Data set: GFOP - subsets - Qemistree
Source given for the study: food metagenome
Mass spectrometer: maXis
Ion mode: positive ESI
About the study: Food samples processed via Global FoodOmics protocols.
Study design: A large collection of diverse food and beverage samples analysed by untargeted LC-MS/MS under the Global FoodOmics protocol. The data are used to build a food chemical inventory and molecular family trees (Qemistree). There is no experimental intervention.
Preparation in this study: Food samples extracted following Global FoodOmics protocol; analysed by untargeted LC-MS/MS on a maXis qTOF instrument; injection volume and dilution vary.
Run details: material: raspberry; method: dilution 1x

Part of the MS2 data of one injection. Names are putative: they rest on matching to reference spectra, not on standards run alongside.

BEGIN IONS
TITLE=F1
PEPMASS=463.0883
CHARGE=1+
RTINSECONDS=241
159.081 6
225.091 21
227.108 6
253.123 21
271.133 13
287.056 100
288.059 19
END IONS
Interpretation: Composition C21H19O12+; not identified further. Class: Flavonoids.
Candidates, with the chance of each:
O=C(O)C1OC(Oc2cc3c(O)cc(O)cc3[o+]c2-c2ccc(O)c(O)c2)C(O)C(O)C1O as [M]+: 10%
O=C(O)C1OC(Oc2cc(O)c3cc(O)c(-c4ccc(O)c(O)c4)[o+]c3c2)C(O)C(O)C1O as [M]+: 5%
Luteolin 7-glucuronide, O=C(O)C1OC(Oc2cc(O)c3c(=O)cc(-c4ccc(O)c(O)c4)oc3c2)C(O)C(O)C1O as [M+H]+: 4%
not listed: 81%
Assigned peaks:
m/z 287.056 C15H11O6+
m/z 225.091 C15H13O2+
m/z 159.081 C11H11O+

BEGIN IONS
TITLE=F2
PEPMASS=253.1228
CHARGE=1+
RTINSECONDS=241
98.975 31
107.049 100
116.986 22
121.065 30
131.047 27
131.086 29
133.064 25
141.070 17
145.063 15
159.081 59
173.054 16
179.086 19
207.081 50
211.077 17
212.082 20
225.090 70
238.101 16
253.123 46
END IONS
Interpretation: Composition C17H17O2+; not identified further. Another ion of the same compound would help confirm this.
Assigned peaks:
m/z 253.123 C17H17O2+ (precursor)
m/z 207.081 C15H11O+ (C2H6O lost)
m/z 179.086 C14H11+ (C3H6O2 lost)
m/z 159.081 C11H11O+ (C6H6O lost)
m/z 141.070 C11H9+
m/z 133.064 C9H9O+
m/z 131.086 C10H11+
m/z 121.065 C8H9O+
m/z 107.049 C7H7O+

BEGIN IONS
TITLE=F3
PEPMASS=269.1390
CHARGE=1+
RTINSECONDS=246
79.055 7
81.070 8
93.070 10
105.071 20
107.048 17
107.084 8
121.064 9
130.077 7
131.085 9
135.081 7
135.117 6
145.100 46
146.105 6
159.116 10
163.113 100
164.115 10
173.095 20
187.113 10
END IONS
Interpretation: Composition C14H21O5+; not identified further. Another ion of the same compound would help confirm this.
Assigned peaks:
m/z 173.095 C12H13O+ (C2H8O4 lost)
m/z 163.113 C11H15O+
m/z 159.116 C12H15+
m/z 145.100 C11H13+
m/z 135.117 C10H15+
m/z 135.081 C9H11O+
m/z 131.085 C10H11+
m/z 105.071 C8H9+
m/z 93.070 C7H9+
m/z 81.070 C6H9+

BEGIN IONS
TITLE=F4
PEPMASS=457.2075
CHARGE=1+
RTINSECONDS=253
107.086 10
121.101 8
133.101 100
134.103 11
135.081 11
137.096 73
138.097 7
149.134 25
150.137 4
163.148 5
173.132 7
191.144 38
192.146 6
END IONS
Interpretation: Composition C22H33O10+; not identified further. Class: Fatty Acyls.
Assigned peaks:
m/z 191.144 C13H19O+
m/z 173.132 C13H17+
m/z 163.148 C12H19+
m/z 137.096 C9H13O+
m/z 135.081 C9H11O+
m/z 133.101 C10H13+
m/z 121.101 C9H13+
m/z 107.086 C8H11+

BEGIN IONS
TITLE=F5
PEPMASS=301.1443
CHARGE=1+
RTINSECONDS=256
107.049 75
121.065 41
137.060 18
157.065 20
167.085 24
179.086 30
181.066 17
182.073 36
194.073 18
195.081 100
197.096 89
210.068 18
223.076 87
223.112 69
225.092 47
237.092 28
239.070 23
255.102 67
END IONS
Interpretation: Composition C18H21O4+; not identified further.
Assigned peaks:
m/z 255.102 C16H15O3+ (C2H6O lost)
m/z 239.070 C15H11O3+ (C3H10O lost)
m/z 237.092 C16H13O2+ (C2H8O2 lost)
m/z 225.092 C15H13O2+ (C3H8O2 lost)
m/z 223.112 C16H15O+ (C2H6O3 lost)
m/z 223.076 C15H11O2+ (C3H10O2 lost)
m/z 210.068 C14H10O2+•
m/z 197.096 C14H13O+
m/z 195.081 C14H11O+
m/z 194.073 C14H10O+•
m/z 182.073 C13H10O+•
m/z 181.066 C13H9O+
m/z 179.086 C14H11+
m/z 167.085 C13H11+
m/z 157.065 C11H9O+
m/z 137.060 C8H9O2+
m/z 121.065 C8H9O+
m/z 107.049 C7H7O+

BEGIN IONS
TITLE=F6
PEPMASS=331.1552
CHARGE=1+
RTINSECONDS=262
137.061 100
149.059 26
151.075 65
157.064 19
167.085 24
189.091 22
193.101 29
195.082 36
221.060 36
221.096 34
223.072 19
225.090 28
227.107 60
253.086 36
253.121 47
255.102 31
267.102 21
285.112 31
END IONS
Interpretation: Ion C19H23O5+, likely [M+H]+ of C19H22O5; structure open.
Assigned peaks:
m/z 285.112 C17H17O4+ (C2H6O lost)
m/z 267.102 C17H15O3+ (C2H8O2 lost)
m/z 255.102 C16H15O3+ (C3H8O2 lost)
m/z 253.086 C16H13O3+ (C3H10O2 lost)
m/z 227.107 C15H15O2+
m/z 221.096 C16H13O+
m/z 193.101 C15H13+
m/z 189.091 C12H13O2+
m/z 167.085 C13H11+
m/z 157.064 C11H9O+
m/z 151.075 C9H11O2+
m/z 149.059 C9H9O2+
m/z 137.061 C8H9O2+

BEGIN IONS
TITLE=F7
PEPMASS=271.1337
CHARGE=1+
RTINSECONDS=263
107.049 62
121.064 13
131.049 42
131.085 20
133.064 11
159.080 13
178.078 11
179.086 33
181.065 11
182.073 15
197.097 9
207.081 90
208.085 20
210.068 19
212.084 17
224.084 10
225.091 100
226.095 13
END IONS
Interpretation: Composition C17H19O3+; not identified further.
Assigned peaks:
m/z 225.091 C15H13O2+ (C2H6O lost)
m/z 224.084 C15H12O2+•
m/z 212.084 C14H12O2+•
m/z 210.068 C14H10O2+•
m/z 207.081 C15H11O+ (C2H8O2 lost)
m/z 197.097 C14H13O+ (C3H6O2 lost)
m/z 182.073 C13H10O+•
m/z 181.065 C13H9O+ (C4H10O2 lost)
m/z 179.086 C14H11+ (C3H8O3 lost)
m/z 178.078 C14H10+•
m/z 159.080 C11H11O+
m/z 133.064 C9H9O+
m/z 131.085 C10H11+
m/z 131.049 C9H7O+
m/z 121.064 C8H9O+
m/z 107.049 C7H7O+

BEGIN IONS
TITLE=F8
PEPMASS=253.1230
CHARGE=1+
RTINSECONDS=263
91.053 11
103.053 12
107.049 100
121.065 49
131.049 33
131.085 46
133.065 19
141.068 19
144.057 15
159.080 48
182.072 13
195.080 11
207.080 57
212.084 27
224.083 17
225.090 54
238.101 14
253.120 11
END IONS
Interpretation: Composition C17H17O2+; not identified further.
Candidates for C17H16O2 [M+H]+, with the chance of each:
4-[(1Z)-2-(4-hydroxyphenyl)penta-1,4-dienyl]phenol, C=CCC(=Cc1ccc(O)cc1)c1ccc(O)cc1: 4%
C=CCc1cc(C=Cc2ccc(O)cc2)ccc1O (in silico): 4%
C=CCc1ccc(O)c(C=Cc2ccc(O)cc2)c1 (in silico): 3%
not listed: 89%
Assigned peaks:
m/z 253.120 C17H17O2+ (precursor)
m/z 225.090 C15H13O2+ (C2H4 lost)
m/z 224.083 C15H12O2+•
m/z 212.084 C14H12O2+•
m/z 207.080 C15H11O+ (C2H6O lost)
m/z 195.080 C14H11O+ (C3H6O lost)
m/z 182.072 C13H10O+•
m/z 159.080 C11H11O+ (C6H6O lost)
m/z 144.057 C10H8O+•
m/z 133.065 C9H9O+
m/z 131.085 C10H11+
m/z 131.049 C9H7O+
m/z 121.065 C8H9O+
m/z 107.049 C7H7O+

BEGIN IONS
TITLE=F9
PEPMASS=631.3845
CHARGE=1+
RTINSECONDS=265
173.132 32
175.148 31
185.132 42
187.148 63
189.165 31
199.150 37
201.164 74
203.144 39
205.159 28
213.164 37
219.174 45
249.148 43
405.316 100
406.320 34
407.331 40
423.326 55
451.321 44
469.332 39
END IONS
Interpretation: Composition C36H55O9+; not identified further.
Assigned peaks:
m/z 469.332 C30H45O4+
m/z 451.321 C30H43O3+
m/z 423.326 C29H43O2+
m/z 407.331 C29H43O+
m/z 405.316 C29H41O+
m/z 249.148 C15H21O3+
m/z 219.174 C15H23O+
m/z 213.164 C16H21+
m/z 205.159 C14H21O+
m/z 203.144 C14H19O+
m/z 201.164 C15H21+
m/z 189.165 C14H21+
m/z 187.148 C14H19+
m/z 185.132 C14H17+
m/z 175.148 C13H19+
m/z 173.132 C13H17+

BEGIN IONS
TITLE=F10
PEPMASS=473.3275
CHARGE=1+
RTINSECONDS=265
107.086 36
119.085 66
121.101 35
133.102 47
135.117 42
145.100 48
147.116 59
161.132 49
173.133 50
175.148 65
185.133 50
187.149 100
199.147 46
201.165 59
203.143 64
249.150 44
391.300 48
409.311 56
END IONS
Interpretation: Level 3: related to the [M+H]+ ion of ilexgeninA, CC1CCC2(C(=O)O)CCC3(C)C(=CCC4C5(C)CCC(O)C(C)(C(=O)O)C5CCC43C)C2C1(C)O, with -CH2O (-30.0106 Da). Likely C29H44O5, observed as [M+H]+. The formula is firmer than the structure.
Assigned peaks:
m/z 409.311 C28H41O2+ (CH2O2 + H2O lost)
m/z 391.300 C28H39O+ (CH6O4 lost)
m/z 201.165 C15H21+
m/z 199.147 C15H19+
m/z 187.149 C14H19+
m/z 185.133 C14H17+
m/z 175.148 C13H19+
m/z 173.133 C13H17+
m/z 161.132 C12H17+
m/z 147.116 C11H15+
m/z 135.117 C10H15+
m/z 133.102 C10H13+
m/z 121.101 C9H13+
m/z 119.085 C9H11+
m/z 107.086 C8H11+

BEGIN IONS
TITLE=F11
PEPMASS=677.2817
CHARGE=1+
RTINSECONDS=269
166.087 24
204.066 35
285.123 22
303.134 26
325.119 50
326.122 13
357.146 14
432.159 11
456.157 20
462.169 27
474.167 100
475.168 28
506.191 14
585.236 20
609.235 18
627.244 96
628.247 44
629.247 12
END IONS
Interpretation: Ion C35H41N4O10+, likely [M+H]+ of C35H40N4O10; structure open. Class: Tetrapyrroles and derivatives.
Candidates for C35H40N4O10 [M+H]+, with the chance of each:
Ep-PxB-3, COC(=O)C1C(=O)c2c([nH]c(Cc3[nH]c(C=O)c(C)c3CCO)c2C)C1c1[nH]c(C=C2NC(=O)C(C(O)CO)=C2C)c(C)c1CCC(=O)O (in silico): 11%
not listed: 89%
Assigned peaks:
m/z 627.244 C34H35N4O8+ (CH6O2 lost)
m/z 609.235 C34H33N4O7+ (CH8O3 lost)
m/z 506.191 C27H28N3O7+
m/z 474.167 C26H24N3O6+
m/z 462.169 C27H26O7+•
m/z 456.157 C26H22N3O5+
m/z 357.146 C22H19N3O2+•
m/z 325.119 C18H17N2O4+
m/z 303.134 C16H19N2O4+
m/z 285.123 C16H17N2O3+
m/z 204.066 C11H10NO3+
m/z 166.087 C9H12NO2+

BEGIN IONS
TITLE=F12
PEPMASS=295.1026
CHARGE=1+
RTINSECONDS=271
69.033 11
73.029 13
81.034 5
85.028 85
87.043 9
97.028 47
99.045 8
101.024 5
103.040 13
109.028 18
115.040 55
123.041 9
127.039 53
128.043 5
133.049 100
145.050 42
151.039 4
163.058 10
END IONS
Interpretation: Composition C11H19O9+; not identified further.
Assigned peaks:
m/z 151.039 C8H7O3+
m/z 145.050 C6H9O4+
m/z 133.049 C5H9O4+
m/z 127.039 C6H7O3+
m/z 115.040 C5H7O3+
m/z 109.028 C6H5O2+
m/z 103.040 C4H7O3+
m/z 101.024 C4H5O3+
m/z 99.045 C5H7O2+
m/z 97.028 C5H5O2+
m/z 85.028 C4H5O2+
m/z 81.034 C5H5O+
m/z 69.033 C4H5O+

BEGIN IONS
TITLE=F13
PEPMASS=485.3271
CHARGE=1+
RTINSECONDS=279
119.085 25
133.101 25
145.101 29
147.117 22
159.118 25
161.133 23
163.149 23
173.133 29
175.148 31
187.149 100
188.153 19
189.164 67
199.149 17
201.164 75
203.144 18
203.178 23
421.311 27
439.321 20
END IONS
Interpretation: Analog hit: arjunic acid | CC1(C)CCC2(C(=O)O)CCC3(C)C(=CCC4C5(C)CC(O)C(O)C(C)(C)C5CCC43C)C2C1O | [M+H-H2O]+ | delta +13.9793 | +O -H2. That gives C30H45O5+. The scaffold is a hypothesis.
Assigned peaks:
m/z 439.321 C29H43O3+ (CH2O2 lost)
m/z 421.311 C29H41O2+ (CH2O2 + H2O lost)
m/z 203.144 C14H19O+
m/z 201.164 C15H21+
m/z 189.164 C14H21+
m/z 187.149 C14H19+
m/z 175.148 C13H19+
m/z 173.133 C13H17+
m/z 163.149 C12H19+
m/z 161.133 C12H17+
m/z 159.118 C12H15+
m/z 147.117 C11H15+
m/z 145.101 C11H13+
m/z 133.101 C10H13+
m/z 119.085 C9H11+

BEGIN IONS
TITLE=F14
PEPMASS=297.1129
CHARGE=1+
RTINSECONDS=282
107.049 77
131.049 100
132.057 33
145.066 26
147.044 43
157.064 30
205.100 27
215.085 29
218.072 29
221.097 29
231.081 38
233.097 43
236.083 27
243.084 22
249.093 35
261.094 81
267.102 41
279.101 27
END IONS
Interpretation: Composition C18H17O4+; not identified further.
Assigned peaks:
m/z 279.101 C18H15O3+ (H2O lost)
m/z 267.102 C17H15O3+ (CH2O lost)
m/z 236.083 C16H12O2+•
m/z 233.097 C17H13O+ (CH2O2 + H2O lost)
m/z 231.081 C17H11O+ (CH6O3 lost)
m/z 221.097 C16H13O+ (C2H4O3 lost)
m/z 218.072 C16H10O+•
m/z 215.085 C17H11+ (CH6O4 lost)
m/z 147.044 C9H7O2+
m/z 132.057 C9H8O+•
m/z 131.049 C9H7O+
m/z 107.049 C7H7O+

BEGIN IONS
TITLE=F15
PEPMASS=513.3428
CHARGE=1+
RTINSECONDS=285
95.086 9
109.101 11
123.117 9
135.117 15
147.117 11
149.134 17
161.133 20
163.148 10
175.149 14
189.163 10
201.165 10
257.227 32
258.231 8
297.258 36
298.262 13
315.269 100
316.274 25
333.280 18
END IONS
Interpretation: Ion C28H49O8+, likely [M+H]+ of C28H48O8; structure open.
Candidates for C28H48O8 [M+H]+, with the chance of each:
CC1(COC2OC(CO)C(O)C(O)C2O)C(O)CCC2(C)C1CCC1(C)C2CCC2C(O)CCC21C: 36%
not listed: 64%
Assigned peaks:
m/z 333.280 C22H37O2+
m/z 315.269 C22H35O+
m/z 257.227 C19H29+
m/z 189.163 C14H21+
m/z 175.149 C13H19+
m/z 163.148 C12H19+
m/z 161.133 C12H17+
m/z 147.117 C11H15+
m/z 135.117 C10H15+
m/z 123.117 C9H15+
m/z 109.101 C8H13+
m/z 95.086 C7H11+

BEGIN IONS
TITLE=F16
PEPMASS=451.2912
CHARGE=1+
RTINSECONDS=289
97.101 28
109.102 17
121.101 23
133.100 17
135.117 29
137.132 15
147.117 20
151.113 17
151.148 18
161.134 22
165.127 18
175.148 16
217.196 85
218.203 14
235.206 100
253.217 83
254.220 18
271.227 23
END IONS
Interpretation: Ion C22H43O9+, likely [M+H]+ of C22H42O9; structure open.
Assigned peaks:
m/z 271.227 C16H31O3+
m/z 235.206 C16H27O+
m/z 218.203 C16H26+•
m/z 217.196 C16H25+
m/z 175.148 C13H19+
m/z 165.127 C11H17O+
m/z 151.148 C11H19+
m/z 151.113 C10H15O+
m/z 147.117 C11H15+
m/z 137.132 C10H17+
m/z 135.117 C10H15+
m/z 121.101 C9H13+
m/z 97.101 C7H13+

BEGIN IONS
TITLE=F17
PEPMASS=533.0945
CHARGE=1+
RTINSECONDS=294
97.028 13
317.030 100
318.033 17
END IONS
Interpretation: Ion C24H21O14+, likely [M+H]+ of C24H20O14; structure open. Class: Tannins.
Candidates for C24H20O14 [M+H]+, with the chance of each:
COc1c(O)cc2c(=O)oc3c(O)c(OC4OCC(OC(C)=O)C(OC(C)=O)C4O)cc4c(=O)oc1c2c34 (in silico): 12%
COc1cc2c(=O)oc3c(OC4OCC(OC(C)=O)C(OC(C)=O)C4O)c(O)cc4c(=O)oc(c1O)c2c34 (in silico): 5%
COc1c(OC2OCC(OC(C)=O)C(OC(C)=O)C2O)cc2c(=O)oc3c(O)c(O)cc4c(=O)oc1c2c34 (in silico): 4%
not listed: 79%
Assigned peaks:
m/z 317.030 C15H9O8+
m/z 97.028 C5H5O2+

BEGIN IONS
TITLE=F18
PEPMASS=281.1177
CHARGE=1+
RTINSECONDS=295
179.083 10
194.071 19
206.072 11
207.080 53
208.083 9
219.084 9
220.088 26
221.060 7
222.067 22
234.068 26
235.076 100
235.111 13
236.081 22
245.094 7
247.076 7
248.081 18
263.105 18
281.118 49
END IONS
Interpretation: Composition C18H17O3+; not identified further.
Assigned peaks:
m/z 281.118 C18H17O3+ (precursor)
m/z 247.076 C17H11O2+ (CH6O lost)
m/z 235.111 C17H15O+ (CH2O2 lost)
m/z 235.076 C16H11O2+ (C2H6O lost)
m/z 234.068 C16H10O2+•
m/z 222.067 C15H10O2+•
m/z 221.060 C15H9O2+ (C3H8O lost)
m/z 220.088 C16H12O+•
m/z 207.080 C15H11O+ (C3H6O2 lost)
m/z 206.072 C15H10O+•

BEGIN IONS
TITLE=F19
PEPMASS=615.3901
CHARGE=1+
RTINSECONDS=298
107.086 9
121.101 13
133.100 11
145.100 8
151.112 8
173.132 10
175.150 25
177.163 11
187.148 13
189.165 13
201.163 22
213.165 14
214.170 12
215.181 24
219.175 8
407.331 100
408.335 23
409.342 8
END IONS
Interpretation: Composition C36H55O8+; not identified further. Class: Prenol lipids.
Assigned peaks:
m/z 407.331 C29H43O+
m/z 219.175 C15H23O+
m/z 201.163 C15H21+
m/z 189.165 C14H21+
m/z 187.148 C14H19+
m/z 177.163 C13H21+
m/z 173.132 C13H17+
m/z 151.112 C10H15O+
m/z 145.100 C11H13+
m/z 133.100 C10H13+
m/z 121.101 C9H13+
m/z 107.086 C8H11+

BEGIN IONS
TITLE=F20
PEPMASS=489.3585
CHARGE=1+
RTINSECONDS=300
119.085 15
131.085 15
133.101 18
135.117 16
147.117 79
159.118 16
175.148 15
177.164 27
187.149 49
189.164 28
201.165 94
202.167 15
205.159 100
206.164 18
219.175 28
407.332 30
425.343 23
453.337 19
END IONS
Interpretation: Putatively euscaphic acid (C30H48O5, [M+H]+): CC1(C)C(O)C(O)CC2(C)C1CCC1(C)C2CC=C2C3C(C(=O)O)(CCC(C)C3(C)O)CCC21C Alternative with the same formula: arjunic acid (CC1(C)CCC2(C(=O)O)CCC3(C)C(=CCC4C5(C)CC(O)C(O)C(C)(C)C5CCC43C)C2C1O). Class: Prenol lipids.
Assigned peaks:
m/z 453.337 C30H45O3+ (2 H2O lost)
m/z 425.343 C29H45O2+ (CH2O2 + H2O lost)
m/z 407.332 C29H43O+ (CH6O4 lost)
m/z 219.175 C15H23O+
m/z 205.159 C14H21O+
m/z 201.165 C15H21+
m/z 189.164 C14H21+
m/z 187.149 C14H19+
m/z 177.164 C13H21+
m/z 175.148 C13H19+
m/z 147.117 C11H15+
m/z 135.117 C10H15+
m/z 133.101 C10H13+
m/z 131.085 C10H11+
m/z 119.085 C9H11+

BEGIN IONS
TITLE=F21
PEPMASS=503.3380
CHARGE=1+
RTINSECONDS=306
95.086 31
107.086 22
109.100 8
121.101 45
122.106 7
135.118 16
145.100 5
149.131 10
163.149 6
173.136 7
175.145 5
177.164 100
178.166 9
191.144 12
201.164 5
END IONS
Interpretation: Composition C30H47O6+; not identified further.
Assigned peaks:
m/z 201.164 C15H21+
m/z 177.164 C13H21+
m/z 163.149 C12H19+
m/z 135.118 C10H15+
m/z 121.101 C9H13+
m/z 109.100 C8H13+
m/z 107.086 C8H11+
m/z 95.086 C7H11+

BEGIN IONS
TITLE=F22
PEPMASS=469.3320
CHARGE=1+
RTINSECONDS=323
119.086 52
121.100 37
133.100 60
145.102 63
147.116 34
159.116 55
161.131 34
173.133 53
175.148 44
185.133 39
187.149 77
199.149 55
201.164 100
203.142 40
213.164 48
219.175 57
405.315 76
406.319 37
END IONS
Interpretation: Composition C30H45O4+; not identified further. Class: Prenol lipids.
Assigned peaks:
m/z 405.315 C29H41O+ (CH2O2 + H2O lost)
m/z 219.175 C15H23O+
m/z 213.164 C16H21+
m/z 203.142 C14H19O+
m/z 201.164 C15H21+
m/z 199.149 C15H19+
m/z 187.149 C14H19+
m/z 185.133 C14H17+
m/z 175.148 C13H19+
m/z 173.133 C13H17+
m/z 159.116 C12H15+
m/z 147.116 C11H15+
m/z 145.102 C11H13+
m/z 133.100 C10H13+
m/z 121.100 C9H13+
m/z 119.086 C9H11+

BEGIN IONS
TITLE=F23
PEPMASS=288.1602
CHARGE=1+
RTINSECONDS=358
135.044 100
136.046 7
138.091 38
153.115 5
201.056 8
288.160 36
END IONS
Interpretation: Neutral formula C17H21NO3 ([M+H]+); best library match Piperanine, SMILES O=C(C=CCCc1ccc2c(c1)OCO2)N1CCCCC1. Belongs to Organoheterocyclic compounds / Benzodioxoles.
Assigned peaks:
m/z 288.160 C17H22NO3+ (precursor)
m/z 138.091 C8H12NO+ (piece *C=CC(=O)N1CCCCC1)
m/z 135.044 C8H7O2+ methylenedioxybenzyl or methoxybenzoyl

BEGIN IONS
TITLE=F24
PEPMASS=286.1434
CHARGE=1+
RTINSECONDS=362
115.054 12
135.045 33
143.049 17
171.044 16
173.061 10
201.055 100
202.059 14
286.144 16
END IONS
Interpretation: Piperine, C17H19NO3, [M+H]+, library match (level 2). SMILES O=C(C=CC=Cc1ccc2c(c1)OCO2)N1CCCCC1. Class: Alkaloids and derivatives.
Assigned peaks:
m/z 286.144 C17H20NO3+ (precursor)
m/z 201.055 C12H9O3+ (piece *C(=O)C=CC=Cc1ccc2c(c1)OCO2)
m/z 171.044 C11H7O2+
m/z 143.049 C10H7O+
m/z 135.045 C8H7O2+
m/z 115.054 C9H7+

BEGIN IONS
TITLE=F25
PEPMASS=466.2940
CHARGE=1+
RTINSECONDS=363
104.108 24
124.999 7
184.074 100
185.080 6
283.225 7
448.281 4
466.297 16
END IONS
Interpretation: [M+H]+ of LPC 14:1, C22H44NO7P (rule-based lipid annotation).
Assigned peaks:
m/z 466.297 C22H45NO7P+ (precursor)
m/z 448.281 C22H43NO6P+ (H2O lost)
m/z 185.080 C9H13O4+
m/z 184.074 C5H15NO4P+
m/z 124.999 C2H6O4P+
m/z 104.108 C5H14NO+

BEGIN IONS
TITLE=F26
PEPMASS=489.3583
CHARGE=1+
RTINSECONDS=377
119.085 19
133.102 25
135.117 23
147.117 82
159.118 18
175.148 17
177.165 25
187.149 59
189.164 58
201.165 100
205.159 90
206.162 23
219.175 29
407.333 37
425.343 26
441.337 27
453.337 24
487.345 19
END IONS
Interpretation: Tentative: euscaphic acid (C30H48O5, [M+H]+), C(=O)(O)C12CCC(C)C(C)(O)C1C1=CCC3C4(C)CC(O)C(O)C(C)(C)C4CCC3(C)C1(C)CC2, or a close isomer. (Prenol lipids).
Assigned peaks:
m/z 453.337 C30H45O3+ (2 H2O lost)
m/z 425.343 C29H45O2+ (CH2O2 + H2O lost)
m/z 219.175 C15H23O+
m/z 205.159 C14H21O+
m/z 201.165 C15H21+
m/z 189.164 C14H21+
m/z 187.149 C14H19+
m/z 177.165 C13H21+
m/z 175.148 C13H19+
m/z 159.118 C12H15+
m/z 147.117 C11H15+
m/z 135.117 C10H15+
m/z 133.102 C10H13+
m/z 119.085 C9H11+

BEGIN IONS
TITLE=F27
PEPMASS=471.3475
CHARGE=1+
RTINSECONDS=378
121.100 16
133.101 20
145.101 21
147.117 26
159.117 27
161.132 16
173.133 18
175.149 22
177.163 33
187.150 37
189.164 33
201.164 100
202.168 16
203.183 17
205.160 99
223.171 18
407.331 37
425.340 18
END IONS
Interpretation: Composition C30H47O4+; not identified further. Class: Prenol lipids.
Candidates, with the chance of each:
euscaphic acid, CC1CCC2(C(=O)O)CCC3(C)C(=CCC4C5(C)CC(O)C(O)C(C)(C)C5CCC43C)C2C1(C)O as [M+H-H2O]+: 30%
Goreishic acid I, CC1=C2C3=CCC4C5(C)CC(O)C(O)C(C)(C)C5CCC4(C)C3(C)CCC2(C(=O)O)CCC1C as [M+H]+: 4%
3-Oxopomolic acid, CC1CCC2(C(=O)O)CCC3(C)C(=CCC4C5(C)CCC(=O)C(C)(C)C5CCC43C)C2C1(C)O as [M+H]+: 3%
not listed: 63%
Assigned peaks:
m/z 425.340 C29H45O2+ (CH2O2 lost)
m/z 407.331 C29H43O+ (CH2O2 + H2O lost)
m/z 205.160 C14H21O+
m/z 201.164 C15H21+
m/z 189.164 C14H21+
m/z 177.163 C13H21+
m/z 175.149 C13H19+
m/z 173.133 C13H17+
m/z 161.132 C12H17+
m/z 159.117 C12H15+
m/z 147.117 C11H15+
m/z 145.101 C11H13+
m/z 133.101 C10H13+
m/z 121.100 C9H13+

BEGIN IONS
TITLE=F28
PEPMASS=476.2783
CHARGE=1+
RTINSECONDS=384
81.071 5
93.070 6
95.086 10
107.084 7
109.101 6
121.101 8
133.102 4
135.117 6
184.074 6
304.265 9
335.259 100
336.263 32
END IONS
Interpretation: Composition C23H43NO7P+; not identified further. Class: Glycerophospholipids.
Assigned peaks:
m/z 335.259 C21H35O3+
m/z 184.074 C5H15NO4P+
m/z 135.117 C10H15+
m/z 133.102 C10H13+
m/z 121.101 C9H13+
m/z 109.101 C8H13+
m/z 95.086 C7H11+
m/z 93.070 C7H9+

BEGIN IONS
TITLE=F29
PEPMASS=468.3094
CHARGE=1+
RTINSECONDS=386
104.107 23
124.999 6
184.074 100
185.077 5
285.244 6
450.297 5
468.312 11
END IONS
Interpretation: LPC 14:0, C22H46NO7P, [M+H]+; lysophosphatidylcholine by its class-specific fragments.
Assigned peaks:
m/z 468.312 C22H47NO7P+ (precursor)
m/z 450.297 C22H45NO6P+ (H2O lost)
m/z 104.107 C5H14NO+
